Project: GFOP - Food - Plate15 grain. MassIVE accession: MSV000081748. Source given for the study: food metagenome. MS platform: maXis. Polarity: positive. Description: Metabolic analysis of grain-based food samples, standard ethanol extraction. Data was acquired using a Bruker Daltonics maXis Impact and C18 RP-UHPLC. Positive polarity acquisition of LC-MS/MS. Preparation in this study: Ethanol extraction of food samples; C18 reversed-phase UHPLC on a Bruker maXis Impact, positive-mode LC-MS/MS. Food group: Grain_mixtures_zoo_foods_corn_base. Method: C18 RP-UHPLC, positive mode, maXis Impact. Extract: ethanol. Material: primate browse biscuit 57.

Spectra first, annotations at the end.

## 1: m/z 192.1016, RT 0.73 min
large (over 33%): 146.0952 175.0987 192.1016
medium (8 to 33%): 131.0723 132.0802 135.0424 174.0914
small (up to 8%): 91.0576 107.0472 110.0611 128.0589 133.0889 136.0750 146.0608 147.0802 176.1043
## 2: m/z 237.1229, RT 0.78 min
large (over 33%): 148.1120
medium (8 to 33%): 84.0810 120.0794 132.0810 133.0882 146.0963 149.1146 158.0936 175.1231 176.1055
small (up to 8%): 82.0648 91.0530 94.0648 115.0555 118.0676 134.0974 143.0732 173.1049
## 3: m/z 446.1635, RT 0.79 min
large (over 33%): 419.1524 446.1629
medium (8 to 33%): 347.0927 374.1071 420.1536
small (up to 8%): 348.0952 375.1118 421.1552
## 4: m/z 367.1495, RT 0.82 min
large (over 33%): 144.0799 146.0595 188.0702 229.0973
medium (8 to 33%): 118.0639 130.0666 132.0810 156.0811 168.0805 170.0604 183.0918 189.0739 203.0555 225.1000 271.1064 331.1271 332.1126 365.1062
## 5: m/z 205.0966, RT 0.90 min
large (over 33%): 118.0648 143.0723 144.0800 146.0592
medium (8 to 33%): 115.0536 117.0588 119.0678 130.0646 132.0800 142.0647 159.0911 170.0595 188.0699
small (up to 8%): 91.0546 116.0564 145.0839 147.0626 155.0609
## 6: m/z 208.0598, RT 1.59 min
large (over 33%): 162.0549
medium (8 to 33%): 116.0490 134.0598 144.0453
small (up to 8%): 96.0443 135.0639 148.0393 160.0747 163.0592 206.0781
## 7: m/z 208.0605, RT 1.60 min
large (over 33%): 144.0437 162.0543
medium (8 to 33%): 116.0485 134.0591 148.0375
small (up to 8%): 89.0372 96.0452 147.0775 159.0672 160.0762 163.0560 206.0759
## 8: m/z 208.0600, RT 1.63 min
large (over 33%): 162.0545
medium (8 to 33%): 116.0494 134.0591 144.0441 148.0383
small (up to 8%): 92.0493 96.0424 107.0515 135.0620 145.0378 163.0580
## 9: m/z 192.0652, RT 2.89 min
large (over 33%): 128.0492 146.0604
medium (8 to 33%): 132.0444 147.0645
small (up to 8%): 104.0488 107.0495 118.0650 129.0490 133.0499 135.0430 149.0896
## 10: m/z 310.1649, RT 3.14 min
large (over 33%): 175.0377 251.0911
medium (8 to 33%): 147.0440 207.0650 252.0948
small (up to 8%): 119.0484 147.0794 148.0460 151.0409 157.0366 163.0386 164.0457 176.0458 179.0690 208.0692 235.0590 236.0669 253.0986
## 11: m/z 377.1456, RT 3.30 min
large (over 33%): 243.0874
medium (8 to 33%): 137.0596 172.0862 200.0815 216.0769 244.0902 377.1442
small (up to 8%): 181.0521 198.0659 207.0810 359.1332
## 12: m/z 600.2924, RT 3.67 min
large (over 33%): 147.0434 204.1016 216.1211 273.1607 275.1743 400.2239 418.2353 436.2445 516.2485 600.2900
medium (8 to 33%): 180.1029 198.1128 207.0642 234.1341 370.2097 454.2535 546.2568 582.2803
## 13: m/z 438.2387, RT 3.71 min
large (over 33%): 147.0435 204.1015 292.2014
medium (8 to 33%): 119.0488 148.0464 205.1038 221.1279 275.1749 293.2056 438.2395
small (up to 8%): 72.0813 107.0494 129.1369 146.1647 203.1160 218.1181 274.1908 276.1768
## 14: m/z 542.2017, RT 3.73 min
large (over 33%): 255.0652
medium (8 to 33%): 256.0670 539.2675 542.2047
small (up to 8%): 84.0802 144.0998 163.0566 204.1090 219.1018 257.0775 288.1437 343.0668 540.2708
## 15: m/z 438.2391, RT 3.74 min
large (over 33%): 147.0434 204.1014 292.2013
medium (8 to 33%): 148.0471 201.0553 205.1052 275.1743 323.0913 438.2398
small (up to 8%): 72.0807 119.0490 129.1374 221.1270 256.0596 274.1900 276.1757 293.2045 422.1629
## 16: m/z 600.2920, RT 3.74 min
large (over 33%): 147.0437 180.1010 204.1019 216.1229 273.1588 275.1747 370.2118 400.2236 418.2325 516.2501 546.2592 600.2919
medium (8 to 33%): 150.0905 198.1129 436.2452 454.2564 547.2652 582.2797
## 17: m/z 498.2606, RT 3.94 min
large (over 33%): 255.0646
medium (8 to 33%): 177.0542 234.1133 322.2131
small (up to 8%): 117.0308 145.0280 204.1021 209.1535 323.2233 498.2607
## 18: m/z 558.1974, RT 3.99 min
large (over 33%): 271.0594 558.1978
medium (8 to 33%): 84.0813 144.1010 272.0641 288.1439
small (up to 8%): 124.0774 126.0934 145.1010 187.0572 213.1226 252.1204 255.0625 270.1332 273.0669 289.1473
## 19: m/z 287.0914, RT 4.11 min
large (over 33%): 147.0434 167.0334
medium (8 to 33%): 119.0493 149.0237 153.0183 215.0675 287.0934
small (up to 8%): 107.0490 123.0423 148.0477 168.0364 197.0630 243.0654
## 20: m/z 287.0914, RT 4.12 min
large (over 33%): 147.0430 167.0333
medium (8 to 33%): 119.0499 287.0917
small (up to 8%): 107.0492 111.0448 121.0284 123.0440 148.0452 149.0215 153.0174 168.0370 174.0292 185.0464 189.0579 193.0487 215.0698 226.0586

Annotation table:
1 (192.1016): The ion is C11H14NO2+.
Fragment ions: 131.0723 C9H9N+•; 132.0802 C9H10N+ loss of C2H4O2; 136.0750 C8H10NO+ loss of C3H4O; 146.0608 C9H8NO+ loss of C2H6O; 146.0952 C10H12N+ loss of CH2O2; 147.0802 C10H11O+ loss of CH3NO; 174.0914 C11H12NO+ loss of H2O; 175.0987 C11H13NO+•; 192.1016 precursor
2 (237.1229): The ion is C12H17N2O3+.
Fragment ions: 82.0648 C5H8N+; 84.0810 C5H10N+; 94.0648 C6H8N+; 120.0794 C8H10N+; 132.0810 C9H10N+; 146.0963 C10H12N+ loss of C2H5NO3; 148.1120 C10H14N+ loss of C2H3NO3; 175.1231 C11H15N2+ loss of CH2O3; 176.1055 C11H14NO+ loss of CH3NO2
3 (446.1635): C17H29NNaO11+; most likely C17H29NO11 as [M+Na]+. No structure assigned. Class: Organooxygen compounds.
Fragment ions: 347.0927 C12H20NaO10+ loss of C5H9NO; 419.1524 C16H28NaO11+ loss of HCN; 446.1629 precursor
Ranked candidates for C17H29NO11 [M+Na]+: 0.36 Neolinustatin, CCC(C)(C#N)OC1OC(COC2OC(CO)C(O)C(O)C2O)C(O)C(O)C1O; 0.07 CCC(C)(C#N)OC1OC(C(O)C2OC(CO)C(O)C(O)C2O)C(O)C(O)C1O; 0.57 other
4 (367.1495): Formula C17H22N2O7, ion [M+H]+. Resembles 1-beta-D-Glucopyranosyl-L-tryptophan (NC(Cc1cn(C2OC(CO)C(O)C(O)C2O)c2ccccc12)C(=O)O) but not peak for peak; possibly an isomer.
Fragment ions: 118.0639 C8H8N+; 132.0810 C9H10N+; 144.0799 C10H10N+; 146.0595 C9H8NO+; 156.0811 C11H10N+; 168.0805 C12H10N+; 170.0604 C11H8NO+; 183.0918 C12H11N2+; 188.0702 C11H10NO2+; 229.0973 C13H13N2O2+; 332.1126 C17H18NO6+ loss of H2O + NH3
5 (205.0966): Level 2: Tryptophan | C11H12N2O2 | [M+H]+ | NC(Cc1c[nH]c2ccccc12)C(=O)O. Compound class: Organoheterocyclic compounds / Indoles and derivatives.
Fragment ions: 91.0546 C7H7+; 115.0536 C9H7+ loss of C2H6N2O2; 118.0648 C8H8N+ from *c1c[nH]c2ccccc12; 130.0646 C9H8N+ indolylmethyl (quinolinium); 132.0800 C9H10N+ from *Cc1c[nH]c2ccccc12; 142.0647 C10H8N+ loss of CH5NO2; 143.0723 C10H9N+•; 144.0800 C10H10N+ loss of CH3NO2; 146.0592 C9H8NO+ loss of C2H5NO; 159.0911 C10H11N2+ tryptophan immonium; 170.0595 C11H8NO+ loss of H2O + NH3; 188.0699 C11H10NO2+ loss of NH3
6 (208.0598): C10H10NO4+; most likely C10H9NO4 as [M+H]+. No structure assigned. Class: Indoles and derivatives.
Fragment ions: 96.0443 C5H6NO+; 116.0490 C8H6N+ loss of C2H4O4; 134.0598 C8H8NO+ loss of C2H2O3; 144.0453 C9H6NO+ loss of CH2O2 + H2O; 148.0393 C8H6NO2+ loss of C2H4O2; 162.0549 C9H8NO2+ loss of CH2O2
Ranked candidates for C10H9NO4 [M+H]+: 0.14 2-(7-hydroxy-2-oxo-1,3-dihydroindol-3-yl)acetic acid, O=C(O)CC1C(=O)Nc2c(O)cccc21; 0.05 2-(6-hydroxy-2-oxo-1,3-dihydroindol-3-yl)acetic acid, O=C(O)CC1C(=O)Nc2cc(O)ccc21; 0.03 2-(5-hydroxy-2-oxo-1,3-dihydroindol-3-yl)acetic acid, O=C(O)CC1C(=O)Nc2ccc(O)cc21 (in silico); 0.78 other
7 (208.0605): C10H10NO4+; most likely C10H9NO4 as [M+H]+. No structure assigned. Class: Indoles and derivatives.
Fragment ions: 96.0452 C5H6NO+; 116.0485 C8H6N+ loss of C2H4O4; 134.0591 C8H8NO+ loss of C2H2O3; 144.0437 C9H6NO+ loss of CH2O2 + H2O; 162.0543 C9H8NO2+ loss of CH2O2
Ranked candidates for C10H9NO4 [M+H]+: 0.14 2-(7-hydroxy-2-oxo-1,3-dihydroindol-3-yl)acetic acid, O=C(O)CC1C(=O)Nc2c(O)cccc21; 0.05 2-(6-hydroxy-2-oxo-1,3-dihydroindol-3-yl)acetic acid, O=C(O)CC1C(=O)Nc2cc(O)ccc21; 0.03 2-(5-hydroxy-2-oxo-1,3-dihydroindol-3-yl)acetic acid, O=C(O)CC1C(=O)Nc2ccc(O)cc21 (in silico); 0.78 other
8 (208.0600): The ion is C10H10NO4+. Class: Indoles and derivatives.
Fragment ions: 116.0494 C8H6N+ loss of C2H4O4; 134.0591 C8H8NO+ loss of C2H2O3; 144.0441 C9H6NO+ loss of CH2O2 + H2O; 148.0383 C8H6NO2+ loss of C2H4O2; 162.0545 C9H8NO2+ loss of CH2O2
9 (192.0652): Putatively (2-oxo-2,3-dihydro-1H-indol-3-yl)acetic acid (C10H9NO3, [M+H]+): O=C(O)CC1C(O)=Nc2ccccc21 Alternative with the same formula: 2-oxo-1,2,3,4-tetrahydroquinoline-4-carboxylic acid (O=C1CC(C(=O)O)c2ccccc2N1). Class: Indoles and derivatives.
Fragment ions: 104.0488 C7H6N+ loss of C3H4O3; 118.0650 C8H8N+ loss of C2H2O3; 128.0492 C9H6N+ loss of CH2O2 + H2O; 132.0444 C8H6NO+ loss of C2H4O2; 146.0604 C9H8NO+ loss of CH2O2
10 (310.1649): C16H24NO5, seen as [M]+. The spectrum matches Sinapine, C[N+](C)(C)CCOC(=O)C=Cc1cc(OC)c(O)c(OC)c1 (MSI level 2). Class: Phenylpropanoids and polyketides / Cinnamic acids and derivatives.
Fragment ions: 119.0484 C8H7O+; 147.0440 C9H7O2+ coumaroyl acylium; 163.0386 C9H7O3+ caffeoyl acylium; 179.0690 C10H11O3+ from *C=Cc1cc(OC)c(O)c(OC)c1; 207.0650 C11H11O4+ from *C(=O)C=Cc1cc(OC)c(O)c(OC)c1; 251.0911 C13H15O5+ from *CCOC(=O)C=Cc1cc(OC)c(O)c(OC)c1
11 (377.1456): Tentative: Riboflavin (C17H20N4O6, [M+H]+), Cc1cc2nc3c(=O)[nH]c(=O)nc-3n(CC(O)C(O)C(O)CO)c2cc1C, or a close isomer. Class: Organoheterocyclic compounds / Pteridines and derivatives.
Fragment ions: 172.0862 C10H10N3+; 198.0659 C11H8N3O+; 200.0815 C11H10N3O+; 359.1332 C17H19N4O5+ loss of H2O; 377.1442 precursor
12 (600.2924): C31H42N3O9+; most likely C31H41N3O9 as [M+H]+. No structure assigned.
Fragment ions: 147.0434 C9H7O2+; 180.1029 C10H14NO2+; 198.1128 C10H16NO3+; 204.1016 C12H14NO2+; 207.0642 C11H11O4+; 216.1211 C10H18NO4+; 234.1341 C10H20NO5+; 273.1607 C16H21N2O2+; 275.1743 C16H23N2O2+; 454.2535 C22H36N3O7+; 516.2485 C30H34N3O5+ loss of CH8O4; 546.2568 C31H36N3O6+ loss of 3 H2O; 582.2803 C31H40N3O8+ loss of H2O; 600.2900 precursor
Ranked candidates for C31H41N3O9 [M+H]+: 0.14 O=C(C=Cc1ccc(O)cc1)NCCCN(CCCCNCC(=O)C(O)C(O)C(O)CO)C(=O)C=Cc1ccc(O)cc1 (in silico); 0.86 other
13 (438.2387): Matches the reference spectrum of Dicoumaroyl Spermidine. Formula C25H31N3O4, ion [M+H]+, structure O=C(C=Cc1ccc(O)cc1)NCCCCNCCCNC(=O)C=Cc1ccc(O)cc1.
Fragment ions: 72.0813 C4H10N+; 119.0488 C8H7O+ from *C=Cc1ccc(O)cc1; 146.1647 C7H20N3+; 147.0435 C9H7O2+ coumaroyl acylium; 204.1015 C12H14NO2+ from *CCCNC(=O)C=Cc1ccc(O)cc1; 221.1279 C12H17N2O2+ from *NCCCNC(=O)C=Cc1ccc(O)cc1; 274.1908 C16H24N3O+; 275.1749 C16H23N2O2+; 292.2014 C16H26N3O2+; 438.2395 precursor
14 (542.2017): The ion is C28H32NO10+. Class: Isoflavonoids.
Fragment ions: 255.0652 C15H11O4+; 542.2047 precursor
15 (438.2391): Formula C25H31N3O4, ion [M+H]+. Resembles Dicoumaroyl Spermidine (O=C(C=Cc1ccc(O)cc1)NCCCCNCCCNC(=O)C=Cc1ccc(O)cc1) but not peak for peak; possibly an isomer. Compound class: Benzenoids / Benzene and substituted derivatives.
Fragment ions: 72.0807 C4H10N+; 119.0490 C8H7O+; 129.1374 C7H17N2+; 147.0434 C9H7O2+; 204.1014 C12H14NO2+; 221.1270 C12H17N2O2+; 274.1900 C16H24N3O+; 275.1743 C16H23N2O2+; 292.2013 C16H26N3O2+; 438.2398 precursor
16 (600.2920): C31H42N3O9+; most likely C31H41N3O9 as [M+H]+. No structure assigned.
Fragment ions: 147.0437 C9H7O2+; 150.0905 C9H12NO+; 180.1010 C10H14NO2+; 198.1129 C10H16NO3+; 204.1019 C12H14NO2+; 216.1229 C10H18NO4+; 273.1588 C16H21N2O2+; 275.1747 C16H23N2O2+; 370.2118 C21H28N3O3+; 418.2325 C22H32N3O5+; 516.2501 C30H34N3O5+ loss of CH8O4; 546.2592 C31H36N3O6+ loss of 3 H2O; 582.2797 C31H40N3O8+ loss of H2O; 600.2919 precursor
Ranked candidates for C31H41N3O9 [M+H]+: 0.14 O=C(C=Cc1ccc(O)cc1)NCCCN(CCCCNCC(=O)C(O)C(O)C(O)CO)C(=O)C=Cc1ccc(O)cc1 (in silico); 0.86 other
17 (498.2606): C27H36N3O6+; most likely C27H35N3O6 as [M+H]+. No structure assigned.
Fragment ions: 145.0280 C9H5O2+; 177.0542 C10H9O3+; 204.1021 C12H14NO2+; 234.1133 C13H16NO3+; 255.0646 C15H11O4+; 322.2131 C17H28N3O3+; 498.2607 precursor
Ranked candidates for C27H35N3O6 [M+H]+: 0.18 Di-feruloyl-spermidine, COc1cc(C=CC(=O)NCCCCNCCCNC(=O)C=Cc2ccc(O)c(OC)c2)ccc1O; 0.12 COc1cc(C=CC(=O)NCCCN(CCCCN)C(=O)C=Cc2ccc(O)c(OC)c2)ccc1O; 0.05 COc1cc(C=CC(=O)NCCCCN(CCCN)C(=O)C=Cc2ccc(O)c(OC)c2)ccc1O; 0.65 other
18 (558.1974): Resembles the [M+H]+ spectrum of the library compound (COc1ccc(-c2coc3cc(OC4OC(COC(=O)CC5CCNCC5)C(O)C(O)C4O)c(OC)cc3c2=O)cc1, m/z 586.2283); the precursor differs by -C2H4. That gives C28H31NO11 ([M+H]+). Treat the relationship as a lead only.
Fragment ions: 84.0813 C5H10N+; 144.1010 C7H14NO2+; 271.0594 C15H11O5+; 288.1439 C13H22NO6+; 558.1978 precursor
19 (287.0914): C16H14O5, seen as [M+H]+. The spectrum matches Sakuranetin, COc1cc(O)c2c(c1)OC(c1ccc(O)cc1)CC2=O (MSI level 2).
Fragment ions: 107.0490 C7H7O+; 119.0493 C8H7O+; 147.0434 C9H7O2+; 167.0334 C8H7O4+; 287.0934 precursor
20 (287.0914): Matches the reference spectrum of Sakuranetin. Formula C16H14O5, ion [M+H]+, structure c1cc(C2CC(=O)c3c(O)cc(OC)cc3O2)ccc1O. (Phenylpropanoids and polyketides / Flavonoids).
Fragment ions: 119.0499 C8H7O+; 123.0440 C7H7O2+; 147.0430 C9H7O2+; 167.0333 C8H7O4+; 193.0487 C10H9O4+ from *C1CC(=O)c2c(O)cc(OC)cc2O1; 287.0917 precursor
